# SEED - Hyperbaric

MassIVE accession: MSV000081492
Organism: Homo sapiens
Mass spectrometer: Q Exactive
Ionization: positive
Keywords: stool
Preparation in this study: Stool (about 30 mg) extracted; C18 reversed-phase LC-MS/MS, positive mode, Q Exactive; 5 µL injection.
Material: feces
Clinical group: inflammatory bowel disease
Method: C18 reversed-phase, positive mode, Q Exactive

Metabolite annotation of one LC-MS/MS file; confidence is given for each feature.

{"Title": "F1", "Z": "1+", "ParentMz": 490.2939, "RtSeconds": 311, "peaks": [[337.252, 100, "C24H33O+"], [490.294, 59, "C31H40NO4+ precursor"], [236.092, 56, "C12H14NO4+"], [319.242, 54, "C24H31+"], [209.132, 43, "C16H17+"], [227.143, 38, "C16H19O+"], [159.117, 37, "C12H15+"], [199.148, 32, "C15H19+"], [213.164, 31, "C16H21+"], [218.081, 23, "C12H12NO3+"], [185.132, 23, "C14H17+"], [227.179, 23, "C17H23+"], [145.101, 21, "C11H13+"], [136.039, 21, "C7H6NO2+"], [154.050, 20, "C7H8NO3+"], [157.101, 19, "C12H13+"], [107.085, 19, "C8H11+"], [119.086, 17, "C9H11+"], [295.241, 16], [171.117, 15, "C13H15+"], [81.070, 15, "C6H9+"], [105.070, 15, "C8H9+"], [95.086, 15, "C7H11+"], [133.101, 15, "C10H13+"], [211.148, 14, "C16H19+"], [147.117, 14, "C11H15+"], [183.117, 14, "C14H15+"], [338.255, 13], [192.065, 13, "C10H10NO3+"], [293.226, 13, "C22H29+"], [93.070, 12, "C7H9+"], [131.085, 12, "C10H11+"], [109.101, 12, "C8H13+"], [241.195, 12, "C18H25+"], [225.163, 11, "C17H21+"], [161.132, 11, "C12H17+"]]}
Assignment: Tentative composition C31H40NO4+. Another ion of the same compound would help confirm this. Estimated probability 0.86.

{"Title": "F2", "Z": "1+", "ParentMz": 508.3054, "RtSeconds": 311, "peaks": [[337.252, 100, "C24H33O+"], [490.295, 70, "C31H40NO4+"], [236.092, 68, "C12H14NO4+"], [454.332, 61], [319.242, 52, "C24H31+"], [159.117, 51, "C12H15+"], [199.148, 44, "C15H19+"], [213.164, 40, "C16H21+"], [209.133, 38, "C16H17+"], [227.143, 36, "C16H19O+"], [145.101, 32, "C11H13+"], [227.179, 32, "C17H23+"], [379.300, 29, "C27H39O+"], [185.133, 28, "C14H17+"], [218.081, 27, "C12H12NO3+"], [107.086, 26, "C8H11+"], [157.101, 25, "C12H13+"], [241.195, 24, "C18H25+"], [171.117, 23, "C13H15+"], [253.195, 22, "C19H25+"], [136.039, 22, "C7H6NO2+"], [119.086, 20, "C9H11+"], [81.070, 20, "C6H9+"], [95.086, 19, "C7H11+"], [147.117, 19, "C11H15+"], [105.070, 18, "C8H9+"], [154.050, 17, "C7H8NO3+"], [133.101, 17, "C10H13+"], [295.241, 17, "C22H31+"], [109.101, 17, "C8H13+"], [93.070, 17, "C7H9+"], [173.133, 16, "C13H17+"], [211.148, 16, "C16H19+"], [491.299, 16], [97.101, 15, "C7H13+"], [192.066, 15, "C10H10NO3+"]]}
Assignment: Composition C31H42NO5+; not identified further. Class: Steroids and steroid derivatives. Estimated probability 0.92.

{"Title": "F3", "Z": "1+", "ParentMz": 522.3786, "RtSeconds": 313, "peaks": [[132.102, 100, "C6H14NO2+"], [468.347, 90, "C30H46NO3+"], [337.252, 71], [86.096, 67, "C5H12N+"], [319.242, 35], [209.132, 30, "C16H17+"], [213.164, 17, "C16H21+"], [227.143, 16, "C16H19O+"], [469.351, 16], [214.144, 14, "C11H20NO3+"], [486.357, 12, "C30H48NO4+"], [338.255, 10], [199.148, 9, "C15H19+"], [225.164, 9, "C17H21+"], [227.179, 9, "C17H23+"], [211.148, 8, "C16H19+"], [159.117, 8, "C12H15+"], [147.117, 6, "C11H15+"], [107.085, 6, "C8H11+"], [95.086, 6, "C7H11+"], [241.195, 6, "C18H25+"], [109.101, 6, "C8H13+"], [81.070, 6, "C6H9+"], [145.101, 6, "C11H13+"], [133.100, 6, "C10H13+"], [157.101, 5, "C12H13+"], [121.101, 5, "C9H13+"], [119.086, 5, "C9H11+"], [320.246, 5], [295.206, 5], [237.164, 5, "C18H21+"], [131.085, 4, "C10H11+"], [168.138, 4, "C10H18NO+"], [223.148, 4, "C17H19+"], [185.132, 4, "C14H17+"], [229.158, 4, "C16H21O+"]]}
Assignment: [M+H]+ of C30H51NO6: Leucocholic acid, CC(C)CC(NC(=O)CCC(C)C1CCC2C3C(O)CC4CC(O)CCC4(C)C3CC(O)C12C)C(=O)O, or an isomer much like it. Estimated probability 0.95.
Structure candidates for C30H51NO6 [M+H]+, most likely first: Leucocholic acid, CC(C)CC(NC(=O)CCC(C)C1CCC2C3C(O)CC4CC(O)CCC4(C)C3CC(O)C12C)C(=O)O: 0.08; Ile-CA, CCC(C)C(NC(=O)CCC(C)C1CCC2C3C(O)CC4CC(O)CCC4(C)C3CC(O)C12C)C(=O)O: 0.06; CC(CCC(=O)NCCCCCC(=O)O)C1CCC2C3C(O)CC4CC(O)CCC4(C)C3CC(O)C12C: 0.06; CCC(C)C(NC(=O)CCC(C)C1CCC2C3CC(O)C4CC(O)CCC4(C)C3CC(O)C12C)C(=O)O: 0.03; COC(=O)C(NC(=O)CCC(C)C1CCC2C3C(O)CC4CC(O)CCC4(C)C3CC(O)C12C)C(C)C: 0.03; none of these: 0.74

{"Title": "F4", "Z": "1+", "ParentMz": 595.3740, "RtSeconds": 314, "peaks": [[188.071, 100, "C11H10NO2+ from *C(Cc1c[nH]c2ccccc12)C(=O)O"], [205.097, 49, "C11H13N2O2+ from *NC(Cc1c[nH]c2ccccc12)C(=O)O"], [337.252, 47, "C24H33O+"], [541.342, 25, "C35H45N2O3+"], [319.242, 22, "C24H31+"], [159.092, 21, "C10H11N2+ tryptophan immonium"], [209.132, 14, "C16H17+"], [146.060, 10, "C9H8NO+"], [227.143, 9, "C16H19O+"], [213.164, 7, "C16H21+"], [89.060, 6], [199.148, 6, "C15H19+"], [189.075, 5], [338.254, 5], [287.139, 5, "C16H19N2O3+ from *C(C)CCC(=O)NC(Cc1c[nH]c2ccccc12)C(=O)O"], [227.180, 5, "C17H23+"], [211.148, 5, "C16H19+"], [542.348, 4], [159.117, 4, "C12H15+"], [100.076, 4, "C5H10NO+"], [295.205, 4, "C21H27O+"], [145.101, 4, "C11H13+"], [255.174, 4, "C18H23O+"], [225.164, 4, "C17H21+"], [130.065, 4, "C9H8N+ indolylmethyl (quinolinium)"], [107.086, 4, "C8H11+"], [223.148, 4, "C17H19+"], [559.351, 3], [243.175, 3, "C17H23O+"], [157.101, 3, "C12H13+"], [144.081, 3, "C10H10N+"], [185.133, 3, "C14H17+"], [95.086, 3], [147.117, 3, "C11H15+"], [121.101, 3], [187.148, 3]]}
Assignment: Level 2: Trp-CA | C35H50N2O6 | [M+H]+ | CC(CCC(=O)NC(Cc1c[nH]c2ccccc12)C(=O)O)C1CCC2C3C(O)CC4CC(O)CCC4(C)C3CC(O)C12C

{"Title": "F5", "Z": "1+", "ParentMz": 391.2843, "RtSeconds": 315, "peaks": [[355.263, 100, "C24H35O2+"], [337.253, 40, "C24H33O+"], [159.117, 34, "C12H15+"], [391.285, 32, "C24H39O4+ precursor"], [147.115, 32], [149.021, 32], [133.099, 23], [145.099, 23], [161.133, 22, "C12H17+"], [173.133, 21, "C13H17+"], [107.084, 18], [121.099, 17], [135.115, 16], [247.169, 16, "C16H23O2+"], [199.148, 15, "C15H19+"], [213.164, 15, "C16H21+"], [319.242, 15, "C24H31+"], [119.083, 14], [105.068, 14], [227.180, 14, "C17H23+"], [356.267, 13], [207.138, 13, "C13H19O2+"], [81.068, 13], [95.084, 13], [241.195, 10, "C18H25+"], [131.083, 10], [181.122, 10, "C11H17O2+"], [109.099, 10], [93.068, 10], [185.132, 9, "C14H17+"], [187.148, 9, "C14H19+"], [175.148, 9, "C13H19+"], [171.117, 8, "C13H15+"], [149.132, 8, "C11H17+"], [99.042, 7], [101.058, 7]]}
Assignment: Likely formula C24H38O4 ([M+H]+, ion C24H39O4+). Estimated probability 0.80.
Structure candidates, most likely first: CC(CCC(=O)O)C1CCC2C3CC(=O)C4CC(O)CCC4(C)C3CCC12C as [M+H]+: 0.16; 3beta,7beta-Dihydroxychol-5-en-24-oic Acid, CC(CCC(=O)O)C1CCC2C3C(O)C=C4CC(O)CCC4(C)C3CCC12C as [M+H]+: 0.06; Muricholic acid, CC(CCC(=O)O)C1CCC2C3C(O)C(O)C4CC(O)CCC4(C)C3CCC12C as [M+H-H2O]+: 0.04; 12alpha-hydroxy-3-oxo-5beta-cholan-24-oate, CC(CCC(=O)O)C1CCC2C3CCC4CC(=O)CCC4(C)C3CC(O)C12C as [M+H]+: 0.04; none of these: 0.70

{"Title": "F6", "Z": "1+", "ParentMz": 522.3233, "RtSeconds": 317, "peaks": [[150.058, 100, "C5H12NO2S+"], [104.053, 45, "C4H10NS+"], [133.032, 29, "C5H9O2S+"], [120.081, 29, "C8H10N+"], [166.086, 25, "C9H12NO2+"], [86.096, 22, "C5H12N+"], [121.084, 8], [503.335, 8], [338.255, 7], [504.313, 7, "C29H46NO4S+"], [337.252, 7, "C24H33O+"], [165.091, 6, "C10H13O2+"], [56.050, 6, "C3H6N+"], [132.102, 6, "C6H14NO2+"], [167.089, 6], [474.324, 6], [72.081, 5, "C4H10N+"], [325.339, 5], [336.341, 5], [317.072, 5], [93.070, 5, "C7H9+"], [236.032, 4], [52.980, 4]]}
Assignment: Likely formula C29H47NO5S ([M+H]+, ion C29H48NO5S+). Estimated probability 0.95.
Structure candidates for C29H47NO5S [M+H]+, most likely first: 7-oxomethioninolithocholic acid, CSCCC(NC(=O)CCC(C)C1CCC2C3C(=O)CC4CC(O)CCC4(C)C3CCC12C)C(=O)O: 0.22; none of these: 0.78

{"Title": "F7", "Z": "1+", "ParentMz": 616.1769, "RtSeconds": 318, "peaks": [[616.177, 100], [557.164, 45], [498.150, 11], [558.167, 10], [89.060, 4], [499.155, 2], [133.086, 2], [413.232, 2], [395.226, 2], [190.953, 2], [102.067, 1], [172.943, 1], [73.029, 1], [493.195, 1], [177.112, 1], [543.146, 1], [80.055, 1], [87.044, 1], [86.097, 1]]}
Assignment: Unassigned.

{"Title": "F8", "Z": "1+", "ParentMz": 556.3634, "RtSeconds": 318, "peaks": [[166.086, 100, "C9H12NO2+ from *NC(Cc1ccccc1)C(=O)O"], [120.081, 70, "C8H10N+ phenylalanine immonium"], [337.252, 57, "C24H33O+"], [502.332, 39, "C33H44NO3+"], [319.242, 29, "C24H31+"], [209.132, 23, "C16H17+"], [227.143, 15, "C16H19O+"], [213.164, 13, "C16H21+"], [182.081, 12], [248.128, 11, "C14H18NO3+ from *C(C)CCC(=O)NC(Cc1ccccc1)C(=O)O"], [227.179, 8, "C17H23+"], [338.256, 8], [199.148, 8, "C15H19+"], [520.342, 8, "C33H46NO4+"], [503.335, 7], [211.148, 7, "C16H19+"], [225.163, 7, "C17H21+"], [107.085, 7, "C8H11+"], [159.117, 6, "C12H15+"], [165.055, 5], [145.101, 5, "C11H13+"], [81.070, 5, "C6H9+"], [136.076, 5], [185.132, 5, "C14H17+"], [95.085, 5, "C7H11+"], [147.117, 5, "C11H15+"], [157.101, 5, "C12H13+"], [295.205, 4, "C21H27O+"], [105.070, 4, "C8H9+"], [119.086, 4, "C9H11+"], [241.195, 4, "C18H25+"], [133.101, 4, "C10H13+"], [223.148, 4, "C17H19+"], [201.164, 4, "C15H21+"], [320.245, 4], [237.163, 4, "C18H21+"]]}
Assignment: C33H49NO6, seen as [M+H]+. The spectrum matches Phe-CA, CC(CCC(=O)NC(Cc1ccccc1)C(=O)O)C1CCC2C3C(O)CC4CC(O)CCC4(C)C3CC(O)C12C (MSI level 2). No standard was run, so an isomer is possible.

{"Title": "F9", "Z": "1+", "ParentMz": 573.3902, "RtSeconds": 318, "peaks": [[166.086, 100, "C9H12NO2+"], [502.332, 77, "C33H44NO3+"], [120.081, 63, "C8H10N+"], [337.252, 54, "C24H33O+"], [520.342, 32, "C33H46NO4+"], [319.242, 29, "C24H31+"], [140.068, 18], [209.132, 18, "C16H17+"], [227.143, 12, "C16H19O+"], [503.336, 12], [182.082, 11], [89.060, 11], [213.164, 10, "C16H21+"], [136.076, 9], [248.128, 8, "C14H18NO3+"], [538.346, 5], [133.086, 4], [81.070, 4, "C6H9+"], [227.181, 4], [121.102, 4, "C9H13+"], [159.117, 4, "C12H15+"], [199.148, 3, "C15H19+"], [107.086, 3, "C8H11+"], [147.117, 3, "C11H15+"], [223.148, 3, "C17H19+"], [201.164, 3, "C15H21+"], [131.086, 3, "C10H11+"], [73.029, 3], [211.149, 3, "C16H19+"], [171.117, 3, "C13H15+"], [145.101, 3, "C11H13+"], [338.255, 3], [320.246, 3], [255.176, 3], [165.055, 3], [161.132, 2, "C12H17+"]]}
Assignment: [M+NH4]+ of C33H49NO6. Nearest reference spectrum Phe-CA, CC(CCC(=O)NC(Cc1ccccc1)C(=O)O)C1CCC2C3C(O)CC4CC(O)CCC4(C)C3CC(O)C12C; the fit is partial, so an isomer is as likely.

{"Title": "F10", "Z": "1+", "ParentMz": 781.5612, "RtSeconds": 320, "peaks": [[355.263, 100, "C24H35O2+"], [373.274, 83, "C24H37O3+"], [337.252, 32, "C24H33O+"], [391.284, 15, "C24H39O4+"], [356.267, 13], [374.277, 12], [319.242, 7, "C24H31+"], [159.117, 7, "C12H15+"], [199.148, 5, "C15H19+"], [338.255, 5], [173.133, 4], [247.169, 4], [95.086, 4], [213.164, 3], [145.102, 3], [147.117, 3], [227.179, 3], [165.127, 3], [185.132, 3], [241.158, 3], [81.070, 3], [191.143, 3], [109.101, 3], [447.352, 2], [107.086, 2], [392.287, 2], [121.101, 2], [241.195, 2], [227.142, 2], [135.117, 2], [161.133, 2], [181.122, 2], [259.169, 2], [119.085, 2], [175.147, 2], [207.138, 2]]}
Assignment: Composition C48H77O8+; not identified further. Estimated probability 0.98.

{"Title": "F11", "Z": "1+", "ParentMz": 544.3266, "RtSeconds": 322, "peaks": [[490.295, 100, "C31H40NO4+"], [337.253, 78, "C24H33O+"], [319.242, 46, "C24H31+"], [236.091, 45, "C12H14NO4+"], [209.132, 43, "C16H17+"], [227.143, 38, "C16H19O+"], [499.233, 36], [199.148, 23, "C15H19+"], [218.081, 22, "C12H12NO3+"], [491.299, 21], [107.085, 20, "C8H11+"], [159.117, 19, "C12H15+"], [86.097, 13, "C5H12N+"], [185.133, 11, "C14H17+"], [133.101, 11, "C10H13+"], [157.101, 10, "C12H13+"], [154.050, 10, "C7H8NO3+"], [213.164, 9, "C16H21+"], [135.117, 9, "C10H15+"], [293.225, 8], [492.312, 8], [227.179, 8, "C17H23+"], [81.070, 8, "C6H9+"], [145.101, 8, "C11H13+"], [447.345, 8], [192.065, 7, "C10H10NO3+"], [147.117, 7, "C11H15+"], [247.017, 7], [538.221, 6], [171.116, 6, "C13H15+"], [363.964, 6], [158.942, 6], [136.039, 6, "C7H6NO2+"], [406.189, 6], [163.149, 6, "C12H19+"], [295.238, 6]]}
Assignment: Likely formula C31H45NO7 ([M+H]+, ion C31H46NO7+). Class: Steroids and steroid derivatives. Estimated probability 0.94.
Structure candidates for C31H45NO7 [M+H]+, most likely first: CC(CCC(=O)Nc1ccc(O)c(C(=O)O)c1)C1CCC2C3C(O)CC4CC(O)CCC4(C)C3CC(O)C12C (in silico): 0.19; none of these: 0.81

{"Title": "F12", "Z": "1+", "ParentMz": 246.1486, "RtSeconds": 322, "peaks": [[111.044, 100, "C6H7O2+"], [94.065, 31, "C6H8N+"], [146.060, 21, "C9H8NO+"], [204.102, 20, "C12H14NO2+"], [246.150, 20, "C15H20NO2+ precursor"], [186.092, 19, "C12H12NO+"], [86.096, 14, "C5H12N+"], [158.097, 9, "C11H12N+"], [57.070, 3], [124.087, 3], [81.070, 2], [60.040, 2], [57.075, 2]]}
Assignment: Composition C15H20NO2+; not identified further. Estimated probability 1.00.
